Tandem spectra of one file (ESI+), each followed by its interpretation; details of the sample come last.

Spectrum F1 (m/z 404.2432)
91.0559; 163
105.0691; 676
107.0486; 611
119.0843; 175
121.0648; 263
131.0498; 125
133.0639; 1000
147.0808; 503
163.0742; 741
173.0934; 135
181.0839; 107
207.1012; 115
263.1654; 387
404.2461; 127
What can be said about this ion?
Ion formula C23H34NO5+; adduct and structure open. Estimated probability 0.98. Elutes at 396 s.
Annotated peaks: 404.2461 C23H34NO5+ (precursor); 263.1654 C16H23O3+ loss of C7H11NO2; 207.1012 C12H15O3+ loss of C11H19NO2; 163.0742 C10H11O2+; 147.0808 C10H11O+; 133.0639 C9H9O+; 131.0498 C9H7O+; 121.0648 C8H9O+; 119.0843 C9H11+; 107.0486 C7H7O+; 105.0691 C8H9+; 91.0559 C7H7+

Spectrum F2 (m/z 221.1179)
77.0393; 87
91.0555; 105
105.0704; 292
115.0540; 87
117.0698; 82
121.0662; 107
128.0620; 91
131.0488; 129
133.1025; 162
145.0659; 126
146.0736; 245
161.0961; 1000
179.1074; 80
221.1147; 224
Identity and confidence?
Ion formula C13H17O3+; adduct and structure open. Estimated probability 1.00. Elutes at 407 s.
Annotated peaks: 179.1074 C11H15O2+ loss of C2H2O; 161.0961 C11H13O+ loss of C2H4O2; 145.0659 C10H9O+ loss of C3H8O2; 133.1025 C10H13+ loss of C3H4O3; 131.0488 C9H7O+ loss of C4H10O2; 121.0662 C8H9O+ loss of C5H8O2; 117.0698 C9H9+ loss of C4H8O3; 115.0540 C9H7+ loss of C4H10O3; 105.0704 C8H9+ loss of C5H8O3; 91.0555 C7H7+ loss of C6H10O3; 77.0393 C6H5+ loss of C7H12O3

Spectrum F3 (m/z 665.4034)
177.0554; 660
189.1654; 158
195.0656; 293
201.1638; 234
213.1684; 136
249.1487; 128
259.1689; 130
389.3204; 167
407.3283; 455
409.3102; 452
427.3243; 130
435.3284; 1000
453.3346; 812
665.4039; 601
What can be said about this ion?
C40H57O8+; most likely C40H56O8 as [M+H]+. No structure assigned. Class: Prenol lipids. Estimated probability 0.95. Elutes at 418 s.
Structure candidates for C40H56O8 [M+H]+, most likely first: 3-O-trans-Feruloyleuscaphic acid, COc1cc(C=CC(=O)OC2C(O)CC3(C)C(CCC4(C)C3CC=C3C5C(C(=O)O)(CCC(C)C5(C)O)CCC34C)C2(C)C)ccc1O 0.08; COc1cc(C=CC(=O)OCC2(C)C(O)CCC3(C)C2CCC2(C)C3CC=C3C4C(C(=O)O)(CCC(C)C4(C)O)CCC32C)ccc1O 0.04; none of these 0.88
Annotated peaks: 665.4039 C40H57O8+ (precursor); 453.3346 C30H45O3+; 427.3243 C28H43O3+; 409.3102 C28H41O2+; 407.3283 C29H43O+; 389.3204 C29H41+; 259.1689 C17H23O2+; 249.1487 C15H21O3+; 201.1638 C15H21+; 195.0656 C10H11O4+; 189.1654 C14H21+; 177.0554 C10H9O3+

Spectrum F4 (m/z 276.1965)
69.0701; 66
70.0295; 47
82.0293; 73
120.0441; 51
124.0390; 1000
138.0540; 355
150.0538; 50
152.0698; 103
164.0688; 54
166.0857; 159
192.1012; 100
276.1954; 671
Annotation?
C17H26NO2+; most likely C17H25NO2 as [M+H]+. No structure assigned. Estimated probability 0.91. Elutes at 431 s.
Structure candidates for C17H25NO2 [M+H]+, most likely first: CCC1Oc2cc[nH]c(=O)c2C2C(C)CC(C)CC12C 0.20; CC1CC(C)C2c3c(ccn(O)c3=O)CC(C)C2(C)C1 0.09; none of these 0.71
Annotated peaks: 276.1954 C17H26NO2+ (precursor); 192.1012 C11H14NO2+ loss of C6H12; 166.0857 C9H12NO2+ loss of C8H14; 152.0698 C8H10NO2+ loss of C9H16; 150.0538 C8H8NO2+ loss of C9H18; 138.0540 C7H8NO2+ loss of C10H18; 124.0390 C6H6NO2+ loss of C11H20; 120.0441 C7H6NO+ loss of C10H20O; 82.0293 C4H4NO+ loss of C13H22O; 70.0295 C3H4NO+; 69.0701 C5H9+

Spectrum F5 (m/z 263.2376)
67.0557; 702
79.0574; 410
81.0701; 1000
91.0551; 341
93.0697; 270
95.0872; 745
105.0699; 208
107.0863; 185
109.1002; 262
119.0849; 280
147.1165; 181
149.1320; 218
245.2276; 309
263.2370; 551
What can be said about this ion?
Ion formula C18H31O+; adduct and structure open. Class: Fatty Acyls. Estimated probability 1.00. Elutes at 426 s.
Annotated peaks: 263.2370 C18H31O+ (precursor); 245.2276 C18H29+ loss of H2O; 149.1320 C11H17+ loss of C7H14O; 147.1165 C11H15+ loss of C7H16O; 119.0849 C9H11+ loss of C9H20O; 109.1002 C8H13+ loss of C10H18O; 107.0863 C8H11+ loss of C10H20O; 105.0699 C8H9+ loss of C10H22O; 95.0872 C7H11+ loss of C11H20O; 93.0697 C7H9+ loss of C11H22O; 91.0551 C7H7+ loss of C11H24O; 81.0701 C6H9+ loss of C12H22O; 67.0557 C5H7+ loss of C13H24O

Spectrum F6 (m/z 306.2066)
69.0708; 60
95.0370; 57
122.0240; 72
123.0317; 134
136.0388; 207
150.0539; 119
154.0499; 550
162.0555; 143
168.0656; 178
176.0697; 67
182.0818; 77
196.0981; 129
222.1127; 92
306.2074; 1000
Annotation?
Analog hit: 2-hydroxy-6,6a,8,10-tetramethyl-6,7,8,9,10,10a-hexahydroisochromeno[4,3-c]pyridin-1-one | CC1CC(C)C2c3c(ccn(O)c3=O)OC(C)C2(C)C1 | [M+H]+ | delta +28.0313 | +C2H4. Ion C18H28NO3+, neutral C18H27NO3. Treat the relationship as a lead only. Elutes at 439 s.
Annotated peaks: 306.2074 C18H28NO3+ (precursor); 222.1127 C12H16NO3+ loss of C6H12; 196.0981 C10H14NO3+ loss of C8H14; 182.0818 C9H12NO3+ loss of C9H16; 176.0697 C10H10NO2+ loss of C8H18O; 168.0656 C8H10NO3+ loss of C10H18; 162.0555 C9H8NO2+ loss of C9H20O; 154.0499 C7H8NO3+ loss of C11H20; 150.0539 C8H8NO2+ loss of C10H20O; 136.0388 C7H6NO2+ loss of C11H22O; 122.0240 C6H4NO2+ loss of C12H24O

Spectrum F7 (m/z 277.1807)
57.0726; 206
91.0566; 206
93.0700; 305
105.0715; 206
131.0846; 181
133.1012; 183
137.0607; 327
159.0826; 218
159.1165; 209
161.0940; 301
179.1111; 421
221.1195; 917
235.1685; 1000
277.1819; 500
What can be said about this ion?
Ion formula C17H25O3+; adduct and structure open. Estimated probability 0.98. Elutes at 407 s.
Annotated peaks: 277.1819 C17H25O3+ (precursor); 235.1685 C15H23O2+ loss of C2H2O; 221.1195 C13H17O3+ loss of C4H8; 159.1165 C12H15+ loss of C5H10O3; 137.0607 C8H9O2+ loss of C9H16O; 133.1012 C10H13+ loss of C7H12O3; 131.0846 C10H11+ loss of C7H14O3; 105.0715 C8H9+ loss of C9H16O3; 93.0700 C7H9+ loss of C10H16O3

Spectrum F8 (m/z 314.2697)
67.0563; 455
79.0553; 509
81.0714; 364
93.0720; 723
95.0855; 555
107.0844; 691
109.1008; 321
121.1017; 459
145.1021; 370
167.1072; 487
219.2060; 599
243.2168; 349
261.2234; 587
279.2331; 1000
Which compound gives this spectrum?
C18H36NO3+; most likely C18H32O3 as [M+NH4]+. No structure assigned. Estimated probability 0.97. Elutes at 423 s.
Annotated peaks: 279.2331 C18H31O2+ loss of H2O + NH3; 261.2234 C18H29O+ loss of 2 H2O + NH3; 167.1072 C10H15O2+ loss of C8H21NO; 145.1021 C11H13+ loss of C7H23NO3; 121.1017 C9H13+ loss of C9H23NO3; 109.1008 C8H13+; 107.0844 C8H11+; 95.0855 C7H11+; 81.0714 C6H9+; 79.0553 C6H7+

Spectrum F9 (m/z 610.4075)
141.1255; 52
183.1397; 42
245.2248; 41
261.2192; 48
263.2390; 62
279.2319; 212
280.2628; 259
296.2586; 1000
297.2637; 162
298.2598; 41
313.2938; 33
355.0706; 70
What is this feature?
No confident match or formula. Elutes at 427 s.

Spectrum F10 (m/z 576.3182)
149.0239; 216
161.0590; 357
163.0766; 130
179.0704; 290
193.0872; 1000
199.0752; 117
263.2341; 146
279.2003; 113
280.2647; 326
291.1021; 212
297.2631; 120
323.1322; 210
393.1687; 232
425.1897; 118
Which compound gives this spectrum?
Ion formula C31H46NO9+; adduct and structure open. Estimated probability 0.99. Elutes at 426 s.
Annotated peaks: 323.1322 C13H23O9+; 291.1021 C19H15O3+; 280.2647 C18H34NO+; 199.0752 C13H11O2+; 193.0872 C11H13O3+; 179.0704 C10H11O3+; 163.0766 C10H11O2+; 161.0590 C10H9O2+; 149.0239 C8H5O3+

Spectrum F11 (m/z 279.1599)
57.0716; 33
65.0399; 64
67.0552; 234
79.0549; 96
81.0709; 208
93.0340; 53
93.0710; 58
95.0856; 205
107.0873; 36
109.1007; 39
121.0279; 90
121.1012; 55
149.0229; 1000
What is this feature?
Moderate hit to Dibutyl phthalate, CCCCOC(=O)c1ccccc1C(=O)OCCCC; C16H22O4 as [M+H]+. The formula is firmer than the structure. (Benzenoids > Benzene and substituted derivatives). Elutes at 437 s.
Annotated peaks: 149.0229 C8H5O3+ loss of C8H18O; 121.1012 C9H13+ loss of C7H10O4; 121.0279 C7H5O2+ loss of C9H18O2; 109.1007 C8H13+ loss of C8H10O4; 95.0856 C7H11+ loss of C9H12O4; 81.0709 C6H9+ loss of C10H14O4; 79.0549 C6H7+; 67.0552 C5H7+; 57.0716 C4H9+

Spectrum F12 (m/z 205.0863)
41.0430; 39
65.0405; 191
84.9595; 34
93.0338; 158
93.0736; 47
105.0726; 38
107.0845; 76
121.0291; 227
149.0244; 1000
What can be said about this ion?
Ion formula C12H13O3+; adduct and structure open. Class: Benzene and substituted derivatives. Estimated probability 1.00. Elutes at 424 s.
Annotated peaks: 149.0244 C8H5O3+ loss of C4H8; 121.0291 C7H5O2+ loss of C5H8O; 107.0845 C8H11+ loss of C4H2O3; 93.0338 C6H5O+ loss of C6H8O2

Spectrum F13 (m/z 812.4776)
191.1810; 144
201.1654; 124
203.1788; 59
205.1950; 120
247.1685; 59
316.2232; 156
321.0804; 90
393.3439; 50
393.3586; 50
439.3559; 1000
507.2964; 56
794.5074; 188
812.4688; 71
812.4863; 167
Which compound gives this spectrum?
CC1(C)CCC2(C(=O)O)CCC3(C)C(=CCC4C5(C)CCC(OC6OC(C(=O)O)C(O)C(OC7OC(CO)C(O)C(O)C7O)C6O)C(C)(C)C5CCC43C)C2C1 or a close isomer (C42H66O14, [M+NH4]+). Class: Prenol lipids. Estimated probability 0.98. Elutes at 396 s.
Structure candidates for C42H66O14 [M+NH4]+, most likely first: Zingibroside R1, CC1(C)CCC2(C(=O)O)CCC3(C)C(=CCC4C5(C)CCC(OC6OC(C(=O)O)C(O)C(O)C6OC6OC(CO)C(O)C(O)C6O)C(C)(C)C5CCC43C)C2C1 0.30; Calendulaglycoside E, CC1(C)CCC2(C(=O)O)CCC3(C)C(=CCC4C5(C)CCC(OC6OC(C(=O)O)C(OC7OC(CO)C(O)C(O)C7O)C(O)C6O)C(C)(C)C5CCC43C)C2C1 0.19; CC1(C)CCC2(C(=O)O)CCC3(C)C(=CCC4C5(C)CCC(OC6OC(C(=O)O)C(O)C(OC7OC(CO)C(O)C(O)C7O)C6O)C(C)(C)C5CCC43C)C2C1 0.13; Wedelin, CC1(C)CCC2(C(=O)OC3OC(CO)C(O)C(O)C3O)CCC3(C)C(=CCC4C5(C)CCC(OC6OC(C(=O)O)C(O)C(O)C6O)C(C)(C)C5CCC43C)C2C1 0.05; CC1CCC2(C(=O)OC3OC(CO)C(O)C(O)C3O)CCC3(C)C(=CCC4C5(C)CCC(OC6OC(C(=O)O)C(O)C(O)C6O)C(C)(C)C5CCC43C)C2C1C 0.04; none of these 0.29
Annotated peaks: 812.4863 C42H70NO14+ (precursor); 507.2964 C28H43O8+; 439.3559 C30H47O2+; 321.0804 C12H17O10+; 247.1685 C16H23O2+; 205.1950 C15H25+; 203.1788 C15H23+; 201.1654 C15H21+; 191.1810 C14H23+

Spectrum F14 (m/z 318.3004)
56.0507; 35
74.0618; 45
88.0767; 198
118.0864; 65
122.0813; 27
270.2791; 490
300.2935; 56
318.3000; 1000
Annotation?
Ion formula C18H40NO3+; adduct and structure open. Estimated probability 0.99. Elutes at 403 s.
Structure candidates for C18H39NO3 [M+H]+, most likely first: N,N-bis(2-hydroxyethyl)tetradecan-1-amine oxide, CCCCCCCCCCCCCC[N+]([O-])(CCO)CCO 0.27; none of these 0.73
Annotated peaks: 318.3000 C18H40NO3+ (precursor); 270.2791 C17H36NO+ loss of CH4O2; 122.0813 C4H12NO3+ loss of C14H28; 118.0864 C5H12NO2+; 88.0767 C4H10NO+; 56.0507 C3H6N+

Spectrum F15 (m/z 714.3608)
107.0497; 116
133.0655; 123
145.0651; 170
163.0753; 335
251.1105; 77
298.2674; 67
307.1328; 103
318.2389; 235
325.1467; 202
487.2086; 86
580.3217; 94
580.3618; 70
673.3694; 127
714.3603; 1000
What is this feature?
Unknown. Elutes at 404 s.

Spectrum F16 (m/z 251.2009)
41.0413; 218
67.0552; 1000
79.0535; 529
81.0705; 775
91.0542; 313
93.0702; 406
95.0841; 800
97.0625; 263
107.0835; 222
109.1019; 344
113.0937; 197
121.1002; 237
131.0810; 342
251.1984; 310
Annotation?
Ion formula C16H27O2+; adduct and structure open. Class: Fatty Acyls. Estimated probability 1.00. Elutes at 403 s.
Annotated peaks: 251.1984 C16H27O2+ (precursor); 121.1002 C9H13+ loss of C7H14O2; 109.1019 C8H13+ loss of C8H14O2; 95.0841 C7H11+ loss of C9H16O2; 93.0702 C7H9+ loss of C9H18O2; 91.0542 C7H7+ loss of C9H20O2; 81.0705 C6H9+ loss of C10H18O2; 79.0535 C6H7+ loss of C10H20O2; 67.0552 C5H7+ loss of C11H20O2

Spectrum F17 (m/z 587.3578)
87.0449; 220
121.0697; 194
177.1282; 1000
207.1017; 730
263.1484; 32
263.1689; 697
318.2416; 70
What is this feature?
C34H50O8, [M+H]+, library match (level 2). SMILES Cc1cc(CCC(=O)OCCOCCOCCOC(=O)CCc2cc(C)c(O)c(C(C)(C)C)c2)cc(C(C)(C)C)c1O. Elutes at 437 s.
Annotated peaks: 207.1017 C12H15O3+; 177.1282 C12H17O+ (piece *Cc1cc(C)c(O)c(C(C)(C)C)c1); 87.0449 C4H7O2+

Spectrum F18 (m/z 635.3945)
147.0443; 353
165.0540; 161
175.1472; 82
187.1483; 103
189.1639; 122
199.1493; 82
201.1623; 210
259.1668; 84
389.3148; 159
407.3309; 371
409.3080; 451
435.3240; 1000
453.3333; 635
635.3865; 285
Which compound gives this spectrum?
C39H55O7+; most likely C39H54O7 as [M+H]+. No structure assigned. Class: Prenol lipids. Estimated probability 0.93. Elutes at 421 s.
Annotated peaks: 453.3333 C30H45O3+ loss of C9H10O4; 435.3240 C30H43O2+; 409.3080 C28H41O2+; 407.3309 C29H43O+; 201.1623 C15H21+; 199.1493 C15H19+; 189.1639 C14H21+; 187.1483 C14H19+; 175.1472 C13H19+; 165.0540 C9H9O3+; 147.0443 C9H7O2+

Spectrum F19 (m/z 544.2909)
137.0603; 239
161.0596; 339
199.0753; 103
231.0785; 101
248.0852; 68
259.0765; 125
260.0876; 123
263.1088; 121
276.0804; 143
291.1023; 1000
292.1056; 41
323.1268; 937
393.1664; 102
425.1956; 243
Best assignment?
C30H42NO8+; most likely C30H38O8 as [M+NH4]+. No structure assigned. Class: 2-arylbenzofuran flavonoids. Estimated probability 0.99. Elutes at 422 s.
Structure candidates for C30H38O8 [M+NH4]+, most likely first: COc1cc(C2Oc3c(OC)cc(C=CCOC(=O)CC(C)C)cc3C2COC(=O)CC(C)C)ccc1O 0.49; none of these 0.51
Annotated peaks: 425.1956 C25H29O6+ loss of C5H13NO2; 323.1268 C20H19O4+; 291.1023 C19H15O3+; 263.1088 C18H15O2+; 259.0765 C18H11O2+; 231.0785 C17H11O+; 199.0753 C13H11O2+; 161.0596 C10H9O2+; 137.0603 C8H9O2+

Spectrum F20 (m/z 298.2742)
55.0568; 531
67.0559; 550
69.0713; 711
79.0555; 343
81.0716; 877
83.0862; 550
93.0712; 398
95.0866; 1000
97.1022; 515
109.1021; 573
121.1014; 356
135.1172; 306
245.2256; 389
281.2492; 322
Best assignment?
Ion formula C18H36NO2+; adduct and structure open. May be an in-source fragment. Estimated probability 1.00. Elutes at 439 s.
Annotated peaks: 281.2492 C18H33O2+ loss of NH3; 245.2256 C18H29+ loss of 2 H2O + NH3; 135.1172 C10H15+ loss of C8H21NO2; 121.1014 C9H13+ loss of C9H23NO2; 109.1021 C8H13+ loss of C10H23NO2; 97.1022 C7H13+; 95.0866 C7H11+; 93.0712 C7H9+; 83.0862 C6H11+; 79.0555 C6H7+; 69.0713 C5H9+; 67.0559 C5H7+

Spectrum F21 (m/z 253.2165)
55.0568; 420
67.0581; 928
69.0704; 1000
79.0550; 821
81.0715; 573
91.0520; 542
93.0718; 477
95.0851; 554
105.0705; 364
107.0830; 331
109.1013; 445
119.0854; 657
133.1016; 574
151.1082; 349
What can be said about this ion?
Ion formula C16H29O2+; adduct and structure open. Estimated probability 1.00. Elutes at 405 s.
Annotated peaks: 133.1016 C10H13+ loss of C6H16O2; 119.0854 C9H11+ loss of C7H18O2; 109.1013 C8H13+ loss of C8H16O2; 105.0705 C8H9+ loss of C8H20O2; 95.0851 C7H11+ loss of C9H18O2; 81.0715 C6H9+ loss of C10H20O2; 79.0550 C6H7+ loss of C10H22O2; 69.0704 C5H9+ loss of C11H20O2

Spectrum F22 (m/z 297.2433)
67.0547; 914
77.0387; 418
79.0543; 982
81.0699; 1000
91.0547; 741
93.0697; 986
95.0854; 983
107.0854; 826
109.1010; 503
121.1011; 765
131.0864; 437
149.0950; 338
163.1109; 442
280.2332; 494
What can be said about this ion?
Ion formula C18H33O3+; adduct and structure open. Estimated probability 0.98. Elutes at 404 s.
Annotated peaks: 163.1109 C11H15O+ loss of C7H18O2; 149.0950 C10H13O+ loss of C8H20O2; 131.0864 C10H11+ loss of C8H22O3; 121.1011 C9H13+ loss of C9H20O3; 109.1010 C8H13+ loss of C10H20O3; 107.0854 C8H11+ loss of C10H22O3; 95.0854 C7H11+; 93.0697 C7H9+; 91.0547 C7H7+; 81.0699 C6H9+; 79.0543 C6H7+; 77.0387 C6H5+; 67.0547 C5H7+

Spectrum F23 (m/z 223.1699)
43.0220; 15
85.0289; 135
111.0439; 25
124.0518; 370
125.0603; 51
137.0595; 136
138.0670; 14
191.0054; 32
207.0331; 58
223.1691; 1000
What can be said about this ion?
C14H23O2+; most likely C14H22O2 as [M+H]+. No structure assigned. Estimated probability 0.99. Elutes at 407 s.
Annotated peaks: 223.1691 C14H23O2+ (precursor); 137.0595 C8H9O2+ loss of C6H14; 125.0603 C7H9O2+ loss of C7H14; 111.0439 C6H7O2+ loss of C8H16; 85.0289 C4H5O2+ loss of C10H18

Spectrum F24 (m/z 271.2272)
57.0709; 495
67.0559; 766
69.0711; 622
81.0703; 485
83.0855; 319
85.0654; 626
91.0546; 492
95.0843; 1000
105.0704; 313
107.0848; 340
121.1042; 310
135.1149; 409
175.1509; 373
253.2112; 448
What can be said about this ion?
Ion formula C16H31O3+; adduct and structure open. Estimated probability 1.00. Elutes at 425 s.
Annotated peaks: 107.0848 C8H11+ loss of C8H20O3; 105.0704 C8H9+ loss of C8H22O3; 95.0843 C7H11+ loss of C9H20O3; 91.0546 C7H7+ loss of C9H24O3; 85.0654 C5H9O+ loss of C11H22O2; 83.0855 C6H11+ loss of C10H20O3; 81.0703 C6H9+ loss of C10H22O3; 69.0711 C5H9+; 57.0709 C4H9+

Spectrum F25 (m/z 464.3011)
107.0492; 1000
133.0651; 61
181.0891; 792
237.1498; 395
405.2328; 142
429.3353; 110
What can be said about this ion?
Ion formula C26H42NO6+; adduct and structure open. Estimated probability 0.99. Elutes at 404 s.
Annotated peaks: 237.1498 C14H21O3+; 133.0651 C9H9O+; 107.0492 C7H7O+

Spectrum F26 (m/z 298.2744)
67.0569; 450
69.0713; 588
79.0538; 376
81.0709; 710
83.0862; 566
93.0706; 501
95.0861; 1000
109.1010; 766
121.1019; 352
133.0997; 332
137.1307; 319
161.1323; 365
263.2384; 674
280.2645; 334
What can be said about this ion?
Ion formula C18H36NO2+; adduct and structure open. Estimated probability 1.00. Elutes at 402 s.
Annotated peaks: 280.2645 C18H34NO+ loss of H2O; 263.2384 C18H31O+ loss of H2O + NH3; 161.1323 C12H17+ loss of C6H19NO2; 121.1019 C9H13+ loss of C9H23NO2; 109.1010 C8H13+ loss of C10H23NO2; 95.0861 C7H11+; 93.0706 C7H9+; 83.0862 C6H11+; 81.0709 C6H9+; 79.0538 C6H7+; 69.0713 C5H9+

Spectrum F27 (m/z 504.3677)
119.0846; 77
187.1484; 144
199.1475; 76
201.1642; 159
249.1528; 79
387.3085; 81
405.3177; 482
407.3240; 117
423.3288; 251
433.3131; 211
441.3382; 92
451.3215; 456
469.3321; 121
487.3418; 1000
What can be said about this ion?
C30H50NO5+; most likely C30H46O5 as [M+NH4]+. No structure assigned. Estimated probability 0.96. Elutes at 397 s.
Annotated peaks: 487.3418 C30H47O5+ loss of NH3; 469.3321 C30H45O4+ loss of H2O + NH3; 451.3215 C30H43O3+ loss of 2 H2O + NH3; 441.3382 C29H45O3+ loss of CH5NO2; 433.3131 C30H41O2+ loss of H9NO3; 423.3288 C29H43O2+ loss of CH7NO3; 405.3177 C29H41O+ loss of CH9NO4; 201.1642 C15H21+; 199.1475 C15H19+; 187.1484 C14H19+; 119.0846 C9H11+

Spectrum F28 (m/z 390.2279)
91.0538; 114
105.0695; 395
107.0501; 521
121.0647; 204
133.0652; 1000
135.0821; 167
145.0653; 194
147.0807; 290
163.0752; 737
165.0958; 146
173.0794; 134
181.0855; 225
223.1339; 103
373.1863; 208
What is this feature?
Ion formula C22H32NO5+; adduct and structure open. Estimated probability 0.99. Elutes at 433 s.
Annotated peaks: 223.1339 C13H19O3+ loss of C9H13NO2; 181.0855 C10H13O3+; 173.0794 C8H13O4+; 163.0752 C10H11O2+; 147.0807 C10H11O+; 145.0653 C10H9O+; 135.0821 C9H11O+; 133.0652 C9H9O+; 121.0647 C8H9O+; 107.0501 C7H7O+; 105.0695 C8H9+; 91.0538 C7H7+

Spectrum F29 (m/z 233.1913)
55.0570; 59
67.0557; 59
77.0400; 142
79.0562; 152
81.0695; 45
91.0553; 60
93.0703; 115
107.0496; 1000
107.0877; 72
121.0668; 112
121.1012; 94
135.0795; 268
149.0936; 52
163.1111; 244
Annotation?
Ion formula C16H25O+; adduct and structure open. Estimated probability 1.00. Elutes at 428 s.
Annotated peaks: 163.1111 C11H15O+ loss of C5H10; 135.0795 C9H11O+ loss of C7H14; 121.1012 C9H13+ loss of C7H12O; 107.0496 C7H7O+ loss of C9H18; 93.0703 C7H9+ loss of C9H16O; 91.0553 C7H7+ loss of C9H18O; 81.0695 C6H9+ loss of C10H16O; 77.0400 C6H5+ loss of C10H20O; 67.0557 C5H7+ loss of C11H18O

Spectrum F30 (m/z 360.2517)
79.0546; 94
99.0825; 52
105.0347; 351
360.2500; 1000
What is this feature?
Ion formula C20H35NNaO3+; adduct and structure open. Another ion of the same compound would help confirm this. Estimated probability 0.92. Elutes at 404 s.
Annotated peaks: 360.2500 C20H35NNaO3+ (precursor); 105.0347 C7H5O+; 79.0546 C6H7+

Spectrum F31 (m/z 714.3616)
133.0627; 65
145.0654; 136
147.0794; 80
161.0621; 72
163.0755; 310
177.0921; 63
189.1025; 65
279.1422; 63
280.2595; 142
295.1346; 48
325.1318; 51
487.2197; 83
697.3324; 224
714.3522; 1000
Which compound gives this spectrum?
No confident match or formula. Elutes at 402 s.

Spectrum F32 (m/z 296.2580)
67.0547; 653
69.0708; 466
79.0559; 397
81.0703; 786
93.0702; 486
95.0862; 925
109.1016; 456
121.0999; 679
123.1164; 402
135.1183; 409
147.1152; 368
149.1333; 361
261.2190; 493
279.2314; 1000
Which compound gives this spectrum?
Ion formula C18H34NO2+; adduct and structure open. Estimated probability 1.00. Elutes at 395 s.
Annotated peaks: 279.2314 C18H31O2+ loss of NH3; 149.1333 C11H17+ loss of C7H17NO2; 135.1183 C10H15+ loss of C8H19NO2; 123.1164 C9H15+ loss of C9H19NO2; 121.0999 C9H13+ loss of C9H21NO2; 109.1016 C8H13+ loss of C10H21NO2; 95.0862 C7H11+; 93.0702 C7H9+; 81.0703 C6H9+; 79.0559 C6H7+; 69.0708 C5H9+; 67.0547 C5H7+

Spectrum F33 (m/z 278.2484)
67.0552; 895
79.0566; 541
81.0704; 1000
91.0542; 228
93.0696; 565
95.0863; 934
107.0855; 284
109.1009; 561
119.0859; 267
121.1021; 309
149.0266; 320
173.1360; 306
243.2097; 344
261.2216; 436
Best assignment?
Ion formula C18H32NO+; adduct and structure open. Estimated probability 0.98. Elutes at 426 s.
Annotated peaks: 261.2216 C18H29O+ loss of NH3; 243.2097 C18H27+ loss of H2O + NH3; 121.1021 C9H13+ loss of C9H19NO; 119.0859 C9H11+ loss of C9H21NO; 109.1009 C8H13+ loss of C10H19NO; 107.0855 C8H11+ loss of C10H21NO; 95.0863 C7H11+ loss of C11H21NO; 93.0696 C7H9+ loss of C11H23NO; 91.0542 C7H7+ loss of C11H25NO; 81.0704 C6H9+ loss of C12H23NO; 67.0552 C5H7+

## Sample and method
Source given for the study: unidentified soil organisms
Instrument: TripleTOF 5600
Method: positive mode, TripleTOF 5600
Material: soil
Study: Nitrogen deposition soil samples
Keywords: untargeted soil metabolomics
Accession: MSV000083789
